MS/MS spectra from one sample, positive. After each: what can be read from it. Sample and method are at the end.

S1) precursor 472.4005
85.0271	43.9
135.1161	10.4 C10H15+
144.1027	6.4
149.1319	8.7 C11H17+
161.1328	7.4 C12H17+
165.0901	7.6 C10H13O2+
219.2080	7.6
255.1584	7.1 C14H23O4+
269.1706	9.2
325.2383	8.9
339.2565	7.3
357.2796	6.3
395.2260	14.9
413.2373	40.4
414.2437	6.9
431.2477	83.2
432.2517	6.9
449.2570	93.1
450.2658	10.2
467.2656	21.4
470.3885	16.6
472.3991	100.0 C27H54NO5+ precursor
Interpretation: acylcarnitine; CAR 20:0;O; C27H53NO5; [M+H]+. The places of the oxygens and of any double bond are not determined. tR 356 s.

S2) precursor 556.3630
120.0805	36.8 C8H10N+ phenylalanine immonium
166.0860	100.0 C9H12NO2+ from *NC(Cc1ccccc1)C(=O)O
167.0905	10.5
199.1488	9.4
209.1330	17.3
211.1488	7.9
213.1642	13.3
225.1647	6.8
227.1429	18.4 C16H19O+
227.1797	9.4 C17H23+
229.1593	9.1
248.1290	16.9
295.2078	7.2
295.2416	7.0 C22H31+
319.2417	38.0 C24H31+
320.2450	9.5
337.2526	88.1 C24H33O+
338.2553	20.3
502.3311	70.9 C33H44NO3+ (loss of 3 H2O)
503.3353	25.1
504.3378	6.5
520.3392	6.9 C33H46NO4+ (loss of 2 H2O)
Interpretation: Phe-CA, C33H49NO6, [M+H]+, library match (level 2). SMILES CC(CCC(=O)NC(Cc1ccccc1)C(=O)O)C1CCC2C3C(O)CC4CC(O)CCC4(C)C3CC(O)C12C. tR 333 s.

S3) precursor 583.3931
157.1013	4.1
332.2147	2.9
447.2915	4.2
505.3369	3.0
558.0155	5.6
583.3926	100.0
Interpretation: No annotation. tR 487 s.

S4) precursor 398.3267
85.0284	100.0 C4H5O2+
109.0979	5.4
115.9583	9.5
121.0985	7.5
135.1170	6.4 C10H15+
144.1015	18.4 C7H14NO2+
159.1183	6.8
161.1343	12.9
219.2129	8.5
229.2006	6.8
299.1531	6.4
339.2530	13.1 C20H35O4+ (loss of C3H9N)
398.3271	90.0 C23H44NO4+ precursor
Interpretation: acylcarnitine; CAR 16:1; C23H43NO4; [M+H]+. Double-bond position and branching are not determined. tR 378 s.

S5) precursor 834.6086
337.2527	3.0
355.2637	100.0
356.2674	26.3
357.2700	3.6
373.2743	100.0 C27H35N+•
374.2777	27.0
375.2804	3.3
391.2847	9.1 C24H39O4+
426.3216	30.4 C24H44NO5+
427.3247	8.2
431.2773	38.5 C26H39O5+
432.2807	4.1
817.5812	3.3
Interpretation: Ion formula C48H84NO10+; adduct and structure open. Likely class: Steroids and steroid derivatives. Confidence 0.97. tR 313 s.

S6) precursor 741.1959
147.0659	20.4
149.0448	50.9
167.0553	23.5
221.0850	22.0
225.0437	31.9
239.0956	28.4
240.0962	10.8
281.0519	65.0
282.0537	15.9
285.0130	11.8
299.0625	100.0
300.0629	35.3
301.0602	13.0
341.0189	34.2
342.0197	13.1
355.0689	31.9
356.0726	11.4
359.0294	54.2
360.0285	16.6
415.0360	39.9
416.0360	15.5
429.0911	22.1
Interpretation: Unassigned. tR 595 s.

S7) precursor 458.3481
85.0275	62.3 C4H5O2+
95.0822	11.7
109.1004	17.4 C8H13+
121.0994	10.6
135.1150	7.0
139.1112	8.7 C9H15O+
144.1011	10.4 C7H14NO2+
147.1151	7.3
161.1323	6.5 C12H17+
163.1494	10.4
165.0920	6.1
177.1624	6.5 C13H21+
189.1617	5.2
203.1785	5.5 C15H23+
251.2376	5.8
279.2291	5.9
297.2454	8.6
315.2536	27.1
353.2691	13.6 C21H37O4+
415.2697	8.4
456.3654	11.1
458.3485	100.0 C25H48NO6+ precursor
Interpretation: Level 3: CAR 18:1;O2 | C25H47NO6 | [M+H]+. tR 338 s.

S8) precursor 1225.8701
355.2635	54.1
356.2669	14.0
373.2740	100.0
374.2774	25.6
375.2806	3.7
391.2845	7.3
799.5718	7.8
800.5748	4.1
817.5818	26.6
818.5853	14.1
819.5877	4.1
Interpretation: Unknown. tR 312 s.

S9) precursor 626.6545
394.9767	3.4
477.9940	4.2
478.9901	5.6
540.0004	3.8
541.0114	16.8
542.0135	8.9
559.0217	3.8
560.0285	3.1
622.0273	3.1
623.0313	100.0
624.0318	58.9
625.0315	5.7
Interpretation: Unknown. tR 639 s.

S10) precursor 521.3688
95.0577	3.2
109.0748	7.2 C6H9N2+
109.1003	3.4
124.0835	3.8
126.1027	8.7 C6H12N3+
150.1034	3.3
153.0659	4.5 C7H9N2O2+
170.0916	39.2 C7H12N3O2+
171.0967	3.7
180.1126	3.5
197.1384	22.2 C9H17N4O+
224.1032	18.6 C10H14N3O3+
241.1303	78.7 C12H19NO4+•
242.1327	10.8
422.3238	8.0
459.3651	8.6
503.3588	100.0 C28H47N4O4+ (loss of H2O)
504.3120	5.2
504.3651	27.9
505.3675	8.5
519.3115	3.6
521.3699	93.5 C28H49N4O5+ precursor
Interpretation: Ion C28H49N4O5+, likely [M+H]+ of C28H48N4O5; structure open. Confidence 0.96. tR 300 s.
Structure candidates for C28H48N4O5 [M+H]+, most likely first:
- CCCCCCC(O)CC=CCCCCCCCC(=O)NCCC(=O)NC(Cc1cncn1C)C(=O)O (in silico): 14%
- something else: 86%

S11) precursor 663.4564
383.1375	5.1
439.2071	33.4
440.2070	7.0
495.2676	100.0
496.2708	30.9
497.2679	5.7
551.3271	57.9 C34H48O4P+
552.3342	27.0 C34H49O4P+•
553.3439	4.1
607.3929	33.8
608.3937	17.4
663.4552	15.8 C42H64O4P+ precursor
Interpretation: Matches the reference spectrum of Tris(2,4-di-tert-butylphenyl)phosphate. Formula C42H63O4P, ion [M+H]+, structure CC(C)(C)c1ccc(OP(=O)(Oc2ccc(C(C)(C)C)cc2C(C)(C)C)Oc2ccc(C(C)(C)C)cc2C(C)(C)C)c(C(C)(C)C)c1. No standard was run, so an isomer is possible. tR 671 s.

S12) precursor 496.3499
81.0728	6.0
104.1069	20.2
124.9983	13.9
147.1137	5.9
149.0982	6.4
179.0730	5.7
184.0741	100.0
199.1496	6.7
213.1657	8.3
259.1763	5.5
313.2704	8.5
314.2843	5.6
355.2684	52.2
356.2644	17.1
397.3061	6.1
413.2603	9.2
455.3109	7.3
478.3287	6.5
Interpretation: Not annotated. tR 389 s.

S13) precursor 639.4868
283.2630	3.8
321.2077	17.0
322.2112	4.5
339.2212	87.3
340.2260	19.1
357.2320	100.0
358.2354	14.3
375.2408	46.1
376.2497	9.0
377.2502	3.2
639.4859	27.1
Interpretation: No annotation. tR 430 s.

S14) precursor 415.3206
85.0284	10.2 C4H5O2+
105.0692	9.5 C8H9+
107.0851	12.7 C8H11+
119.0853	9.9 C9H11+
133.1001	14.1 C10H13+
145.1004	27.8 C11H13+
147.1161	18.7 C11H15+
157.1001	11.3 C12H13+
159.1160	19.4 C12H15+
161.1313	9.5 C12H17+
171.1154	12.8 C13H15+
173.1316	14.6 C13H17+
185.1333	9.1
199.1463	14.3
213.1640	20.6 C16H21+
227.1788	20.3 C17H23+
254.2027	11.3 C19H26+•
255.2098	15.0 C19H27+
289.2173	12.2
303.2320	9.6 C20H31O2+
397.3095	100.0 C27H41O2+ (loss of H2O)
398.3139	29.4
Interpretation: Ion formula C27H43O3+; adduct and structure open. Possibly formed in the source. Confidence 1.00. tR 365 s.

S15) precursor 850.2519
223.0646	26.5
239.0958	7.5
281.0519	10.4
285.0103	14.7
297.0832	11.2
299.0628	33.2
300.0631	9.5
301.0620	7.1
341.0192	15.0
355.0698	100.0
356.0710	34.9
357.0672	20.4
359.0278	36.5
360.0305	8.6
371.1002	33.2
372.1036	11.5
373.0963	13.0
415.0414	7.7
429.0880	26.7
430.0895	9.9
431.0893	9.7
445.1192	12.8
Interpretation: No confident match or formula. tR 624 s.

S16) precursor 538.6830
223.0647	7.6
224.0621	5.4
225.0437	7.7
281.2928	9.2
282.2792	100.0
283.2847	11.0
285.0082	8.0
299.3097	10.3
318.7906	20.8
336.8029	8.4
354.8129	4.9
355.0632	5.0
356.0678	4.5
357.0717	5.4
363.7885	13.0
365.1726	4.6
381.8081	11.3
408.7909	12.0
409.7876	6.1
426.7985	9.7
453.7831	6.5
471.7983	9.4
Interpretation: Unassigned. tR 653 s.

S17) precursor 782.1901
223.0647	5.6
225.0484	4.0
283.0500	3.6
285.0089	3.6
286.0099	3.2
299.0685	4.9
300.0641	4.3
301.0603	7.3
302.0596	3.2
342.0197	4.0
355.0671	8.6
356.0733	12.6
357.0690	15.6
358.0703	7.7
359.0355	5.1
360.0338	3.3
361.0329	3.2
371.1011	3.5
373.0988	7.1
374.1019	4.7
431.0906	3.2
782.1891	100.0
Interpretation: Unassigned. tR 596 s.

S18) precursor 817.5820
337.2534	4.6
355.2636	100.0 C24H35O2+
356.2668	28.1
357.2697	3.5
373.2739	57.1 C24H37O3+
374.2773	15.7
Interpretation: Ion formula C48H81O10+; adduct and structure open. Likely class: Steroids and steroid derivatives. Confidence 1.00. tR 312 s.

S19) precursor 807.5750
357.2736	4.0
415.2834	100.0 C26H39O4+
416.2861	25.9
433.2882	12.4 C33H37+
434.2918	5.5
Interpretation: Ion formula C48H80NaO8+; adduct and structure open. Likely class: Steroids and steroid derivatives. Confidence 1.00. tR 357 s.

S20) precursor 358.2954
85.0282	100.0 C4H5O2+
86.0315	3.1
144.1009	10.8 C7H14NO2+
197.1892	10.1 C13H25O+
299.2184	13.2
300.2244	3.2
320.2553	4.0
358.2940	39.1 C20H40NO4+ precursor
Interpretation: Ion formula C20H40NO4+; adduct and structure open. Likely class: Fatty Acyls. Confidence 1.00. tR 342 s.

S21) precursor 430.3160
85.0266	6.9
95.0848	5.1 C7H11+
107.0846	12.3 C8H11+
109.1011	8.3 C8H13+
121.1000	25.7 C9H13+
135.1164	23.7 C10H15+
141.1269	10.0 C9H17O+
144.0999	11.4
145.0487	9.0 C6H9O4+
145.0995	7.3
191.1794	22.2 C14H23+
192.1847	6.1
199.1439	5.9
209.1896	7.7 C14H25O+
217.1926	5.3
223.2106	7.9
251.2015	8.0
353.2256	6.8
428.3009	12.3
430.3158	100.0 C23H44NO6+ precursor
Interpretation: Ion formula C23H44NO6+; adduct and structure open. Confidence 0.95. tR 301 s.

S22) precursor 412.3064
83.0845	8.0 C6H11+
85.0273	14.1 C4H5O2+
93.0688	13.2 C7H9+
95.0853	15.7 C7H11+
107.0848	13.2 C8H11+
109.1012	15.0 C8H13+
111.0800	8.7 C7H11O+
111.1160	5.8 C8H15+
119.0850	6.3 C9H11+
121.1007	40.8 C9H13+
122.1055	5.6
135.1173	31.3 C10H15+
144.0996	12.5
145.0488	13.6 C6H9O4+
145.0990	5.6
147.1214	5.5
149.1313	15.6 C11H17+
159.1148	5.6
191.1788	28.8 C14H23+
209.1887	14.5 C14H25O+
397.3116	8.8
412.3056	100.0 C23H42NO5+ precursor
Interpretation: Ion formula C23H42NO5+; adduct and structure open. Confidence 0.97. tR 340 s.

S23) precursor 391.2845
105.0690	21.7 C8H9+
107.0858	21.9 C8H11+
121.0997	19.8
131.0852	20.3 C10H11+
133.1003	24.0 C10H13+
145.1009	37.8 C11H13+
147.1158	27.5 C11H15+
157.1013	19.2 C12H13+
159.1171	41.3 C12H15+
161.1322	22.5 C12H17+
173.1319	36.6 C13H17+
185.1290	18.7
187.1488	21.8
199.1485	30.5 C15H19+
201.1631	21.1 C15H21+
213.1640	28.1 C16H21+
227.1789	22.5 C17H23+
309.2595	20.5
319.2440	27.5
337.2525	76.1 C24H33O+ (loss of 3 H2O)
355.2633	100.0 C24H35O2+ (loss of 2 H2O)
356.2661	37.0
Interpretation: cholic acid, CC(CCC(=O)O)C1CCC2C3C(O)CC4CC(O)CCC4(C)C3CC(O)C12C or a close isomer (C24H40O5, [M+H-H2O]+). Likely class: Steroids and steroid derivatives. Confidence 0.95. tR 337 s.
Structure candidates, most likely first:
- 3alpha,12alpha-Dihydroxy-5beta-chol-8-en-24-oic Acid, CC(CCC(=O)O)C1CCC2C3=C(CC(O)C21C)C1(C)CCC(O)CC1CC3 as [M+H]+: 16%
- cholic acid, CC(CCC(=O)O)C1CCC2C3C(O)CC4CC(O)CCC4(C)C3CC(O)C12C as [M+H-H2O]+: 10%
- avicholic acid, CC(CCC(=O)O)C1C(O)CC2C3C(O)CC4CC(O)CCC4(C)C3CCC21C as [M+H-H2O]+: 3%
- something else: 71%

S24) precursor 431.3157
107.0850	27.5 C8H11+
119.0847	100.0 C9H11+
121.1017	13.7 C9H13+
133.0996	20.1
135.0796	64.6 C9H11O+
143.0856	24.1 C11H11+
145.1015	31.4 C11H13+
147.1151	13.5
157.1001	16.5 C12H13+
159.1185	24.5
161.1326	14.9 C12H17+
169.1009	15.5 C13H13+
197.1308	17.4
251.1796	12.0
253.1940	12.8 C19H25+
269.1929	16.9
287.2004	15.3 C19H27O2+
377.2852	15.0
395.2968	45.9
396.2948	23.8
413.3059	18.6
429.3394	14.4
Interpretation: Ion formula C27H43O4+; adduct and structure open. Confidence 1.00. tR 345 s.
Structure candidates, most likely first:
- CC(CCCC(C)C1CCC2C3C(O)CC4CC(O)C(O)CC4(C)C3CC(O)C12C)C(=O)O as [M+H-2H2O]+: 13%
- CC1=C(CCC(C)CO)OC2CC3C4CCC5CC(O)CCC5(C)C4CC(=O)C3(C)C12 as [M+H]+: 5%
- something else: 82%

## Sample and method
Organism: Acinonyx jubatus
Acquired on: maXis
Preparation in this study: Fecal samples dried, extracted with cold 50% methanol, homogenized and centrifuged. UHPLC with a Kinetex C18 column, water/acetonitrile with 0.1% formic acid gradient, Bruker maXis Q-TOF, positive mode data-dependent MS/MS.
Method: C18 UHPLC, maXis Q-TOF, positive mode
Material: feces
Extract: 50% methanol
Treatment: diet transition phase 3
Title: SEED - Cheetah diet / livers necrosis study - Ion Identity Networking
Tags: cheetah, liver, diet, food, fecal
Repository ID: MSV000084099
